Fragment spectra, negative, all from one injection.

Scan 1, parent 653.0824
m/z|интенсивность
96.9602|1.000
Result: Unknown. Collision energy 27.5.

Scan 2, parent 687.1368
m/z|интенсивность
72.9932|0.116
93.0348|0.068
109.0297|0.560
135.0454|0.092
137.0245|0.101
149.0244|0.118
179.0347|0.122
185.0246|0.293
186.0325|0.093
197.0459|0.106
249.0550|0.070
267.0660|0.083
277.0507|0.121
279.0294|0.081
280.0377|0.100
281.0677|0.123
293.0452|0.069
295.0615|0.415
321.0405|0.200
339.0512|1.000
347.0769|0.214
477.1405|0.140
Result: Peaks explained: 339.0512 C18H11O7-, 295.0615 C17H11O5-, 109.0297 C6H5O2-. The ion is C35H27O15-. Likely class: 2-arylbenzofuran flavonoids. Estimated probability 0.93. Collision energy 27.5.

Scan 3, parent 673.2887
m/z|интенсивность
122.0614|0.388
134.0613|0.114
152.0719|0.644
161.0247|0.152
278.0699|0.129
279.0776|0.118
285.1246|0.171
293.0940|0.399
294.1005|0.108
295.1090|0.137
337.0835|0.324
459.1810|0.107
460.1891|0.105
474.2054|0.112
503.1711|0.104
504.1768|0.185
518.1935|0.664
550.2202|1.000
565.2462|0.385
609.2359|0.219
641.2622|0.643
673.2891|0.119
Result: Assigned ions: 641.2622 C35H37N4O8-, 550.2202 C29H32N3O8-, 518.1935 C28H28N3O7-, 293.0940 C17H13N2O3-, 152.0719 C8H10NO2-, 122.0614 C7H8NO-. Likely formula C36H42N4O9 ([M-H]-, ion C36H41N4O9-). Likely class: Tetrapyrroles and derivatives. Estimated probability 0.98. Collision energy 27.5.

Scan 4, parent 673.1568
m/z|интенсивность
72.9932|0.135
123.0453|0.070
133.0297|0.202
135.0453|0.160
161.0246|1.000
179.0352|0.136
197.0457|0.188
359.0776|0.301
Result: Assigned ions: 359.0776 C18H15O8-, 197.0457 C9H9O5-, 161.0246 C9H5O3-, 133.0297 C8H5O2-. Likely formula C35H30O14 ([M-H]-, ion C35H29O14-). Estimated probability 0.93. Collision energy 27.5.

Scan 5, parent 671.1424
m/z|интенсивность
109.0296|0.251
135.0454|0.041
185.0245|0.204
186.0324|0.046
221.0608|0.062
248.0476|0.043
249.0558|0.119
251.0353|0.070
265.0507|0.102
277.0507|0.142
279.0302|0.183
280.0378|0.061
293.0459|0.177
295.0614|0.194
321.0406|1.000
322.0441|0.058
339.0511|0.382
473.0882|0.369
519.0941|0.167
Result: Peaks explained: 519.0941 C27H19O11-, 473.0882 C26H17O9-, 339.0511 C18H11O7-, 295.0614 C17H11O5-, 293.0459 C17H9O5-, 109.0296 C6H5O2-. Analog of Salvianolic acid E (O=C(C=Cc1ccc(O)c(O)c1C(=Cc1ccc(O)c(O)c1)C(=O)OC(Cc1ccc(O)c(O)c1)C(=O)O)OC(Cc1ccc(O)c(O)c1)C(=O)O); mass difference -46.0055, -CH2O2. That gives C35H28O14 ([M-H]-). Collision energy 27.5.

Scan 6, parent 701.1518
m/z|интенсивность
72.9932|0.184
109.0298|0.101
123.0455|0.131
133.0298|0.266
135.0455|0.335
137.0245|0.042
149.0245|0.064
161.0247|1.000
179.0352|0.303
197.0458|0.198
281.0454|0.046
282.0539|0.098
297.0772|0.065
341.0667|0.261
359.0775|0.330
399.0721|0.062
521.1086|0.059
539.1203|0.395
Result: Fragment formulas: 539.1203 C27H23O12-, 161.0247 C9H5O3-. The ion is C36H29O15-. Estimated probability 1.00. Collision energy 27.5.

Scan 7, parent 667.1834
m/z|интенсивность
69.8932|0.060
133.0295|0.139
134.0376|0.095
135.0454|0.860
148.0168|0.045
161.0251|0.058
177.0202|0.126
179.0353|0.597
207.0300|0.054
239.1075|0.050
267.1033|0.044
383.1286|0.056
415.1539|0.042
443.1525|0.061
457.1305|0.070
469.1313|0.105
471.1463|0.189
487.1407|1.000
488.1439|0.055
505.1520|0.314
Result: Unknown. Collision energy 27.5.

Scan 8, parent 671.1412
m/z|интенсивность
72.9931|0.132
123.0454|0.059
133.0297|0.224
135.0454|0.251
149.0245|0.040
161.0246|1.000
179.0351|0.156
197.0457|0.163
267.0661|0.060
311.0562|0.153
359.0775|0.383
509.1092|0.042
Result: Assigned ions: 359.0775 C18H15O8-, 161.0246 C9H5O3-, 135.0454 C8H7O2-, 133.0297 C8H5O2-. Likely formula C35H28O14 ([M-H]-, ion C35H27O14-). Estimated probability 0.98. Collision energy 27.5.

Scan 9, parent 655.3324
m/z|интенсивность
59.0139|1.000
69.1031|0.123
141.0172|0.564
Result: Unassigned. Collision energy 27.5.

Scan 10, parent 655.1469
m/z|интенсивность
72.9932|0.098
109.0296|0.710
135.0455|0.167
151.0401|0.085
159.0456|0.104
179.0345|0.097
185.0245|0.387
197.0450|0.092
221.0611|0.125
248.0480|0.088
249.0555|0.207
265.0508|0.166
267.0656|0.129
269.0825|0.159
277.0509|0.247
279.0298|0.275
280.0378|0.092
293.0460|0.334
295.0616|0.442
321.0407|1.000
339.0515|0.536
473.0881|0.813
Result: Peaks explained: 473.0881 C26H17O9-, 109.0296 C6H5O2-. Likely formula C35H28O13 ([M-H]-, ion C35H27O13-). Estimated probability 0.97. Collision energy 27.5.

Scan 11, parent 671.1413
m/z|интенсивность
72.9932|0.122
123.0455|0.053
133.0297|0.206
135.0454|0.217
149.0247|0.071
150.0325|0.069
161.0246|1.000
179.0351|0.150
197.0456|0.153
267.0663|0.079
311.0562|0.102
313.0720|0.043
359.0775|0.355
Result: Fragment formulas: 359.0775 C18H15O8-, 197.0456 C9H9O5-, 179.0351 C9H7O4-, 161.0246 C9H5O3-, 135.0454 C8H7O2-, 133.0297 C8H5O2-. Likely formula C35H28O14 ([M-H]-, ion C35H27O14-). Estimated probability 0.98. Collision energy 27.5.

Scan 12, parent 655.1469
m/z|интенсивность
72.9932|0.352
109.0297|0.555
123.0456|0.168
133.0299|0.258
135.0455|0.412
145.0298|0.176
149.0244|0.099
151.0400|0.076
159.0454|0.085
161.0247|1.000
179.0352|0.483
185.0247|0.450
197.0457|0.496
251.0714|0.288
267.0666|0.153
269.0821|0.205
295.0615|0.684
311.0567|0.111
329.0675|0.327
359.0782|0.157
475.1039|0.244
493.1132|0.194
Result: Likely formula C35H28O13 ([M-H]-, ion C35H27O13-). Estimated probability 0.95. Collision energy 27.5.

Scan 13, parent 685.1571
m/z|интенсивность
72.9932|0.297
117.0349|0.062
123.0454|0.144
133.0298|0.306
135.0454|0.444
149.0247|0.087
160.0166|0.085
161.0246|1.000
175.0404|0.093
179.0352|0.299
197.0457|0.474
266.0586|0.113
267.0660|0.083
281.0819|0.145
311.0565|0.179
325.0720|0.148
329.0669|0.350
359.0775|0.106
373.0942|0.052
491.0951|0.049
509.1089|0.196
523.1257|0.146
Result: Assigned ions: 329.0669 C17H13O7-, 197.0457 C9H9O5-, 179.0352 C9H7O4-, 161.0246 C9H5O3-, 135.0454 C8H7O2-, 133.0298 C8H5O2-. Likely formula C36H30O14 ([M-H]-, ion C36H29O14-). Estimated probability 0.97. Collision energy 27.5.

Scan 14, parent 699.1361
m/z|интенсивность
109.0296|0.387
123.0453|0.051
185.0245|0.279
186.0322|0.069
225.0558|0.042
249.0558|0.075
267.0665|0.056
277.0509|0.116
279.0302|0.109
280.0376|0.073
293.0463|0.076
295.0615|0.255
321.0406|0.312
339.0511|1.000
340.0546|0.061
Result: Fragment formulas: 339.0511 C18H11O7-, 295.0615 C17H11O5-, 277.0509 C17H9O4-, 109.0296 C6H5O2-. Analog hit: Salvianolic acid E | O=C(C=Cc1ccc(O)c(O)c1C(=Cc1ccc(O)c(O)c1)C(=O)OC(Cc1ccc(O)c(O)c1)C(=O)O)OC(Cc1ccc(O)c(O)c1)C(=O)O | [M-H]- | delta -18.0106 | -H2O. That gives C36H27O15-. Suggests water lost: an anhydro form, or an in-source dehydration ion of the same compound. The link is tentative. Collision energy 27.5.

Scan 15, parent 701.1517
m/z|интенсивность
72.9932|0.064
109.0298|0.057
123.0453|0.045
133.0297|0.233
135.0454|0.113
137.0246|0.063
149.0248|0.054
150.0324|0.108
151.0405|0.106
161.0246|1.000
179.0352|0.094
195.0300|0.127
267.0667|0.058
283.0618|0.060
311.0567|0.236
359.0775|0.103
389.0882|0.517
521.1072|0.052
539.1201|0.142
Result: Main product ions: 389.0882 C19H17O9-, 311.0567 C17H11O6-, 161.0246 C9H5O3-, 133.0297 C8H5O2-. The ion is C36H29O15-. Estimated probability 1.00. Collision energy 27.5.

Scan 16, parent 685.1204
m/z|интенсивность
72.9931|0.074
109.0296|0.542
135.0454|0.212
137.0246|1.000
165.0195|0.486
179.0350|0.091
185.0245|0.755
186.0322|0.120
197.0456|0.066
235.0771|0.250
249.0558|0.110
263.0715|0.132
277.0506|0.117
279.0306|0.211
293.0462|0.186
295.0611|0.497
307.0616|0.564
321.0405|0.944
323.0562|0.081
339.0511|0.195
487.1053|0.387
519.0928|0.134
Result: Peaks explained: 307.0616 C18H11O5-, 295.0611 C17H11O5-, 137.0246 C7H5O3-, 109.0296 C6H5O2-. Likely formula C35H26O15 ([M-H]-, ion C35H25O15-). Estimated probability 0.91. Collision energy 27.5.

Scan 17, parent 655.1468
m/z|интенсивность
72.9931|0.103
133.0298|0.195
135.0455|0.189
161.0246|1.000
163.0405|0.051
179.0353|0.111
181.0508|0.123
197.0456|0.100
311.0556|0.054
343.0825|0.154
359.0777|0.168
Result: Likely formula C35H28O13 ([M-H]-, ion C35H27O13-). Estimated probability 0.98. Collision energy 27.5.

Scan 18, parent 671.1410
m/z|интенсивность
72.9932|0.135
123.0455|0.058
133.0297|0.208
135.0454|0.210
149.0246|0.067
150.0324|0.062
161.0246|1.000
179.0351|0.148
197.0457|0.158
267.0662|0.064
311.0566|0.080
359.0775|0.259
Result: Fragments: 359.0775 C18H15O8-, 161.0246 C9H5O3-, 135.0454 C8H7O2-. Likely formula C35H28O14 ([M-H]-, ion C35H27O14-). Estimated probability 0.98. Collision energy 27.5.

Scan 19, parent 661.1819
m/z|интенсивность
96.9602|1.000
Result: No annotation. Collision energy 27.5.

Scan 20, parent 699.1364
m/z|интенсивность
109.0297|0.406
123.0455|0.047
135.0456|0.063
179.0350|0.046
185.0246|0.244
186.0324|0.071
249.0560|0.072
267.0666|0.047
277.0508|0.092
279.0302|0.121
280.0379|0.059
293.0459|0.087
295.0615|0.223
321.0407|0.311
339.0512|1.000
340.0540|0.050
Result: Assigned ions: 339.0512 C18H11O7-, 295.0615 C17H11O5-, 109.0297 C6H5O2-. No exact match. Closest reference: Salvianolic acid E, O=C(C=Cc1ccc(O)c(O)c1C(=Cc1ccc(O)c(O)c1)C(=O)OC(Cc1ccc(O)c(O)c1)C(=O)O)OC(Cc1ccc(O)c(O)c1)C(=O)O ([M-H]- 717.1461), shifted by -18.0106 (-H2O). Ion formula C36H27O15-. Likely change: water lost: an anhydro form, or an in-source dehydration ion of the same compound. The link is tentative. Collision energy 27.5.

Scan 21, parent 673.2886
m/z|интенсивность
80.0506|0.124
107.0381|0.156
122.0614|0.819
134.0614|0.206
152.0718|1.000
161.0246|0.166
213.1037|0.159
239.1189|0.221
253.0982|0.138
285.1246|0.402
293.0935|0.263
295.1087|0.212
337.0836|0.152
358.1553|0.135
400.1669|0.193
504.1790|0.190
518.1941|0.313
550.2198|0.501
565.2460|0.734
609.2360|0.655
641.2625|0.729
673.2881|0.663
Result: Peaks explained: 641.2625 C35H37N4O8-, 152.0718 C8H10NO2-, 122.0614 C7H8NO-. Likely formula C36H42N4O9 ([M-H]-, ion C36H41N4O9-). Likely class: Tetrapyrroles and derivatives. Estimated probability 0.99. Collision energy 27.5.

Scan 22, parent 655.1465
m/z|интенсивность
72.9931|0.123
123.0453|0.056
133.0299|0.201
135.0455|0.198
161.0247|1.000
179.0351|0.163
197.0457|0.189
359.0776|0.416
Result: Likely formula C35H28O13 ([M-H]-, ion C35H27O13-). Estimated probability 0.93. Collision energy 27.5.

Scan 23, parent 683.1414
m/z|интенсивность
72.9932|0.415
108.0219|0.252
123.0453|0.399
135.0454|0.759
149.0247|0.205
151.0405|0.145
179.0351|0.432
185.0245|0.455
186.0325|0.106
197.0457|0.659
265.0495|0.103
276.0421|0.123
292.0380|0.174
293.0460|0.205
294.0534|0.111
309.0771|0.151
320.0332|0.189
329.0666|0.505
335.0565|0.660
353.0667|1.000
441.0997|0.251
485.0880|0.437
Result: Assigned ions: 353.0667 C19H13O7-, 335.0565 C19H11O6-, 135.0454 C8H7O2-. Likely formula C36H28O14 ([M-H]-, ion C36H27O14-). Estimated probability 0.94. Collision energy 27.5.

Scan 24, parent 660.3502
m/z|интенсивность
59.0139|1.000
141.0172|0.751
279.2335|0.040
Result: No annotation. Collision energy 27.5.

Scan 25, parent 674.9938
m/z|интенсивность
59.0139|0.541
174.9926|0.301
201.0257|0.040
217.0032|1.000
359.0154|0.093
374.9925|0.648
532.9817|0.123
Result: Unassigned. Collision energy 27.5.
